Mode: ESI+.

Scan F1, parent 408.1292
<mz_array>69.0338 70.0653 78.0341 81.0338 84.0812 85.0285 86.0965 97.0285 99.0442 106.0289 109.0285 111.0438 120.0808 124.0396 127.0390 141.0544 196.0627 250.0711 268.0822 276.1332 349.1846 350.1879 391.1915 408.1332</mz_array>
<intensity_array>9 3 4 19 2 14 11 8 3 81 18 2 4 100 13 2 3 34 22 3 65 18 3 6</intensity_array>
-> Ion C19H22NO9+, likely [M+H]+ of C19H21NO9; structure open. Estimated probability 0.97. tR 148 s.
Possible structures for C19H21NO9 [M+H]+ (probability): 0.09 COc1cc(O)ccc1OC1OC(COC(=O)c2cccnc2)C(O)C(O)C1O (in silico); 0.03 COc1cc(OC2OC(COC(=O)c3cccnc3)C(O)C(O)C2O)ccc1O (in silico); 0.88 not listed
Annotated peaks: 69.0338 = C4H5O+; 81.0338 = C5H5O+; 85.0285 = C4H5O2+; 86.0965 = C5H12N+; 97.0285 = C5H5O2+; 106.0289 = C6H4NO+; 109.0285 = C6H5O2+; 124.0396 = C6H6NO2+; 127.0390 = C6H7O3+; 250.0711 = C12H12NO5+; 268.0822 = C12H14NO6+; 408.1332 = C19H22NO9+ (precursor)

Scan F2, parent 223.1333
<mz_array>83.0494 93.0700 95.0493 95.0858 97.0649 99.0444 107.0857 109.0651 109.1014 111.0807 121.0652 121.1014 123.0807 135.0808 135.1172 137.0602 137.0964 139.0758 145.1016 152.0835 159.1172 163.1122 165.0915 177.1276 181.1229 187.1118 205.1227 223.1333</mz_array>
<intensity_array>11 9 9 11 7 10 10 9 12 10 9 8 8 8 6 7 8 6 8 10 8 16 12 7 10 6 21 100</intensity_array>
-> Level 3: related to the [M+H-H2O]+ ion of 2-(6-hydroxy-6-methyloctyl)-2H-furan-5-one, CCC(C)(O)CCCCCC1C=CC(=O)O1, with +O -H2 (+13.9793 Da). Ion formula C13H19O3+. The link is tentative. tR 172 s.
Annotated peaks: 83.0494 = C5H7O+; 93.0700 = C7H9+; 95.0493 = C6H7O+; 95.0858 = C7H11+; 97.0649 = C6H9O+; 99.0444 = C5H7O2+; 107.0857 = C8H11+; 109.0651 = C7H9O+; 109.1014 = C8H13+; 111.0807 = C7H11O+; 121.0652 = C8H9O+; 121.1014 = C9H13+; 123.0807 = C8H11O+; 135.0808 = C9H11O+ (loss of C4H8O2); 135.1172 = C10H15+ (loss of C3H4O3); 137.0602 = C8H9O2+ (loss of C5H10O); 137.0964 = C9H13O+ (loss of C4H6O2); 139.0758 = C8H11O2+ (loss of C5H8O); 145.1016 = C11H13+ (loss of C2H6O3); 163.1122 = C11H15O+ (loss of C2H4O2); 177.1276 = C12H17O+ (loss of CH2O2); 187.1118 = C13H15O+ (loss of 2 H2O); 205.1227 = C13H17O2+ (loss of H2O); 223.1333 = C13H19O3+ (precursor)

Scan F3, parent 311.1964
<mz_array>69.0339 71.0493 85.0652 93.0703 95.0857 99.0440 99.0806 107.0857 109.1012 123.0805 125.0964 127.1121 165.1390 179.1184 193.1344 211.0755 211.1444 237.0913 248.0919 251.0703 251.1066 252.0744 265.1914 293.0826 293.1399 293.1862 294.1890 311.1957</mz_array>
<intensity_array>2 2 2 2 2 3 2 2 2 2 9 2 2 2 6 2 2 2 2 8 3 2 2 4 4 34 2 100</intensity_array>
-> Best formula C16H26N2O4 as [M+H]+; not identified further. tR 175 s.
Annotated peaks: 69.0339 = C4H5O+; 71.0493 = C4H7O+; 85.0652 = C5H9O+; 93.0703 = C7H9+; 95.0857 = C7H11+; 99.0440 = C5H7O2+; 99.0806 = C6H11O+; 107.0857 = C8H11+; 109.1012 = C8H13+; 123.0805 = C8H11O+; 125.0964 = C8H13O+; 127.1121 = C8H15O+; 165.1390 = C10H17N2+; 179.1184 = C10H15N2O+; 193.1344 = C11H17N2O+; 211.1444 = C11H19N2O2+; 265.1914 = C15H25N2O2+ (loss of CH2O2); 293.1862 = C16H25N2O3+ (loss of H2O); 311.1957 = C16H27N2O4+ (precursor)

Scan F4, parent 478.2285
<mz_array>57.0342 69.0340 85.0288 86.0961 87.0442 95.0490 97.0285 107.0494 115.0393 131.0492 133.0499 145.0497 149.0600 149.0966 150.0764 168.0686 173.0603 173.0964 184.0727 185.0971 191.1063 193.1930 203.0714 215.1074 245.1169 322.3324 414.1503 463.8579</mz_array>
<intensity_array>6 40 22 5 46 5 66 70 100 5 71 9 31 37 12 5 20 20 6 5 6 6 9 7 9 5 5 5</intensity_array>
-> Composition C21H36NO11+; not identified further. Class: Fatty Acyls. Estimated probability 1.00. tR 158 s.
Annotated peaks: 57.0342 = C3H5O+; 69.0340 = C4H5O+; 85.0288 = C4H5O2+; 87.0442 = C4H7O2+; 95.0490 = C6H7O+; 97.0285 = C5H5O2+; 107.0494 = C7H7O+; 115.0393 = C5H7O3+; 131.0492 = C9H7O+; 133.0499 = C5H9O4+; 145.0497 = C6H9O4+; 149.0600 = C9H9O2+; 149.0966 = C10H13O+; 150.0764 = C5H12NO4+; 173.0603 = C11H9O2+; 173.0964 = C12H13O+; 185.0971 = C13H13O+; 191.1063 = C12H15O2+; 203.0714 = C12H11O3+; 215.1074 = C14H15O2+; 245.1169 = C15H17O3+

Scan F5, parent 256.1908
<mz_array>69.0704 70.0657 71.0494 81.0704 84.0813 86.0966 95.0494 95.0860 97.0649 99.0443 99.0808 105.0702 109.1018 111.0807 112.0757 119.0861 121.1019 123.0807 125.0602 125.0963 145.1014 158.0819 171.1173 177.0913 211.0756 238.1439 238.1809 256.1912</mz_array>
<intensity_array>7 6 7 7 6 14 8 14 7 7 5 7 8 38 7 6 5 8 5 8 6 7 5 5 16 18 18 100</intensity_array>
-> Composition C14H26NO3+; not identified further. Estimated probability 0.99. tR 160 s.
Annotated peaks: 69.0704 = C5H9+; 71.0494 = C4H7O+; 81.0704 = C6H9+; 95.0494 = C6H7O+; 95.0860 = C7H11+; 97.0649 = C6H9O+; 99.0443 = C5H7O2+; 99.0808 = C6H11O+; 105.0702 = C8H9+; 109.1018 = C8H13+; 111.0807 = C7H11O+; 119.0861 = C9H11+; 121.1019 = C9H13+; 123.0807 = C8H11O+; 125.0602 = C7H9O2+; 125.0963 = C8H13O+; 145.1014 = C11H13+; 158.0819 = C7H12NO3+ (loss of C7H14); 171.1173 = C13H15+ (loss of CH11NO3); 238.1809 = C14H24NO2+ (loss of H2O); 256.1912 = C14H26NO3+ (precursor)

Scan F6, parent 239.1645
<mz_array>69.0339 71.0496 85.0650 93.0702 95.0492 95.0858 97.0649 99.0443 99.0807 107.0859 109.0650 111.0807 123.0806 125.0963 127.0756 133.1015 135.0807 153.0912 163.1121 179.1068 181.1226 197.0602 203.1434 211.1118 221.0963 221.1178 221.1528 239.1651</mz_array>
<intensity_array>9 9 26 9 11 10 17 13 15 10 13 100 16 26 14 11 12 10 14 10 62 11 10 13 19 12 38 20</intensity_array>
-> Composition C14H23O3+; not identified further. Estimated probability 0.99. tR 155 s.
Annotated peaks: 69.0339 = C4H5O+; 71.0496 = C4H7O+; 85.0650 = C5H9O+; 93.0702 = C7H9+; 95.0492 = C6H7O+; 95.0858 = C7H11+; 97.0649 = C6H9O+; 99.0443 = C5H7O2+; 99.0807 = C6H11O+; 107.0859 = C8H11+; 109.0650 = C7H9O+; 111.0807 = C7H11O+; 123.0806 = C8H11O+; 125.0963 = C8H13O+; 127.0756 = C7H11O2+; 133.1015 = C10H13+; 135.0807 = C9H11O+; 153.0912 = C9H13O2+ (loss of C5H10O); 163.1121 = C11H15O+ (loss of C3H8O2); 179.1068 = C11H15O2+ (loss of C3H8O); 181.1226 = C11H17O2+ (loss of C3H6O); 203.1434 = C14H19O+ (loss of 2 H2O); 239.1651 = C14H23O3+ (precursor)

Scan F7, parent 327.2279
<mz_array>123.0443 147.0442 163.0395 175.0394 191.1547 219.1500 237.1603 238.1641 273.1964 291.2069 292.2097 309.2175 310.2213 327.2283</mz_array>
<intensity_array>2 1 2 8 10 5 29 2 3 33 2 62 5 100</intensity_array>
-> Best ion formula, uncertain: C17H31N2O4+. Estimated probability 0.70. tR 165 s.
Annotated peaks: 175.0394 = C10H7O3+; 191.1547 = C12H19N2+; 237.1603 = C13H21N2O2+ (loss of C4H10O2); 273.1964 = C17H25N2O+ (loss of 3 H2O); 291.2069 = C17H27N2O2+ (loss of 2 H2O); 309.2175 = C17H29N2O3+ (loss of H2O); 327.2283 = C17H31N2O4+ (precursor)

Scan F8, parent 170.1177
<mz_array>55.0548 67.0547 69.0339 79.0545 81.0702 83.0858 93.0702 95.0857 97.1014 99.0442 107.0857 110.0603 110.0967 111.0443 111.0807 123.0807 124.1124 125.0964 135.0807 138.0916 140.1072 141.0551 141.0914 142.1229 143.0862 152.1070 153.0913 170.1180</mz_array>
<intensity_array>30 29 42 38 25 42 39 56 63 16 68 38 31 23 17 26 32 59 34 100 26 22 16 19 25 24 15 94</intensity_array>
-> Ion C9H16NO2+, likely [M+H]+ of C9H15NO2; structure open. Estimated probability 0.75. tR 153 s.
Annotated peaks: 55.0548 = C4H7+; 67.0547 = C5H7+; 69.0339 = C4H5O+; 79.0545 = C6H7+ (loss of C3H9NO2); 81.0702 = C6H9+ (loss of C3H7NO2); 83.0858 = C6H11+ (loss of C3H5NO2); 93.0702 = C7H9+ (loss of C2H7NO2); 95.0857 = C7H11+ (loss of C2H5NO2); 97.1014 = C7H13+ (loss of C2H3NO2); 99.0442 = C5H7O2+ (loss of C4H9N); 107.0857 = C8H11+ (loss of CH5NO2); 110.0603 = C6H8NO+ (loss of C3H8O); 110.0967 = C7H12N+ (loss of C2H4O2); 111.0443 = C6H7O2+ (loss of C3H9N); 111.0807 = C7H11O+ (loss of C2H5NO); 123.0807 = C8H11O+ (loss of CH5NO); 124.1124 = C8H14N+ (loss of CH2O2); 125.0964 = C8H13O+ (loss of CH3NO); 135.0807 = C9H11O+ (loss of H2O + NH3); 138.0916 = C8H12NO+ (loss of CH4O); 140.1072 = C8H14NO+ (loss of CH2O); 141.0914 = C8H13O2+ (loss of CH3N); 142.1229 = C8H16NO+ (loss of CO); 152.1070 = C9H14NO+ (loss of H2O); 153.0913 = C9H13O2+ (loss of NH3); 170.1180 = C9H16NO2+ (precursor)

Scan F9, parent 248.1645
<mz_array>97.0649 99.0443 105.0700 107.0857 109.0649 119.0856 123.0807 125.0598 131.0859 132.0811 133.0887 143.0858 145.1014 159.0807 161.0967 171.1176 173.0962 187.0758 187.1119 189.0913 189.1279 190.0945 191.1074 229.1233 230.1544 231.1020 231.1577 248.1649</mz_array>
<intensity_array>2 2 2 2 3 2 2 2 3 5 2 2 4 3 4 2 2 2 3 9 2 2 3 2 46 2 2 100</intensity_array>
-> Composition C15H22NO2+; not identified further. Estimated probability 1.00. tR 160 s.
Annotated peaks: 99.0443 = C5H7O2+; 107.0857 = C8H11+; 109.0649 = C7H9O+; 125.0598 = C7H9O2+; 131.0859 = C10H11+; 145.1014 = C11H13+; 159.0807 = C11H11O+ (loss of C4H11NO); 161.0967 = C11H13O+ (loss of C4H9NO); 173.0962 = C12H13O+ (loss of C3H9NO); 187.1119 = C13H15O+ (loss of C2H7NO); 189.0913 = C12H13O2+ (loss of C3H9N); 189.1279 = C13H17O+ (loss of C2H5NO); 191.1074 = C12H15O2+ (loss of C3H7N); 230.1544 = C15H20NO+ (loss of H2O); 248.1649 = C15H22NO2+ (precursor)

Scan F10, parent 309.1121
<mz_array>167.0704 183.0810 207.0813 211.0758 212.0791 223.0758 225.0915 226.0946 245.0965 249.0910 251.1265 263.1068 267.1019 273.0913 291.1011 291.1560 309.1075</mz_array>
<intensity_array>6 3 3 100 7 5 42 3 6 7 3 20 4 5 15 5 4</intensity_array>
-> Composition C19H17O4+; not identified further. Estimated probability 1.00. tR 168 s.
Annotated peaks: 167.0704 = C9H11O3+; 211.0758 = C14H11O2+ (loss of C5H6O2); 223.0758 = C15H11O2+ (loss of C4H6O2); 225.0915 = C15H13O2+ (loss of C4H4O2); 245.0965 = C18H13O+ (loss of CH2O2 + H2O); 249.0910 = C17H13O2+ (loss of C2H4O2); 263.1068 = C18H15O2+ (loss of CH2O2); 273.0913 = C19H13O2+ (loss of 2 H2O); 291.1011 = C19H15O3+ (loss of H2O)

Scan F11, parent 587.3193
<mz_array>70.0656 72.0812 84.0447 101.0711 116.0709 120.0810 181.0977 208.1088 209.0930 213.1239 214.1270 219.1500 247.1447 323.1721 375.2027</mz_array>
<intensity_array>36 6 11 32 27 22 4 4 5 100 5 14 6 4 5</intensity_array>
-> Ion C29H43N6O7+, likely [M+H]+ of C29H42N6O7; structure open. Class: Polypeptides. Estimated probability 0.99. tR 155 s.
Possible structures for C29H42N6O7 [M+H]+ (probability): 0.15 CC(C)C(NC(=O)C(N)Cc1ccccc1)C(=O)NC(CCC(N)=O)C(=O)N1CCCC1C(=O)N1CCCC1C(=O)O (in silico); 0.85 not listed
Annotated peaks: 70.0656 = C4H8N+; 72.0812 = C4H10N+; 84.0447 = C4H6NO+; 101.0711 = C4H9N2O+; 116.0709 = C5H10NO2+; 120.0810 = C8H10N+; 181.0977 = C9H13N2O2+; 209.0930 = C10H13N2O3+; 213.1239 = C10H17N2O3+; 219.1500 = C13H19N2O+; 247.1447 = C14H19N2O2+; 323.1721 = C15H23N4O4+; 375.2027 = C19H27N4O4+

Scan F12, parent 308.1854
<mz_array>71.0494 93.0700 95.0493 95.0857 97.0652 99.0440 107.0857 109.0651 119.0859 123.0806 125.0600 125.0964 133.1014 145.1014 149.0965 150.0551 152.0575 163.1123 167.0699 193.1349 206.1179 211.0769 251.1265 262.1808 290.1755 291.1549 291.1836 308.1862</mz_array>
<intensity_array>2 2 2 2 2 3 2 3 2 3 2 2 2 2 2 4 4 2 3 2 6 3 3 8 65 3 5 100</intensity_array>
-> Ion C17H26NO4+, likely [M+H]+ of C17H25NO4; structure open. Estimated probability 0.72. tR 172 s.
Annotated peaks: 99.0440 = C5H7O2+; 109.0651 = C7H9O+; 123.0806 = C8H11O+; 150.0551 = C8H8NO2+; 167.0699 = C9H11O3+; 206.1179 = C12H16NO2+; 262.1808 = C16H24NO2+ (loss of CH2O2); 290.1755 = C17H24NO3+ (loss of H2O); 308.1862 = C17H26NO4+ (precursor)

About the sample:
Sample origin: Homo sapiens
MS platform: Q Exactive
Preparation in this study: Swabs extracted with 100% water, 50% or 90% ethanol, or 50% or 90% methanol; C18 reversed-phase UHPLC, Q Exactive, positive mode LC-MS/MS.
Method: C18 RP-UHPLC Q Exactive positive
Swab type: S3
Extract: 100% water
Material: feces
Study: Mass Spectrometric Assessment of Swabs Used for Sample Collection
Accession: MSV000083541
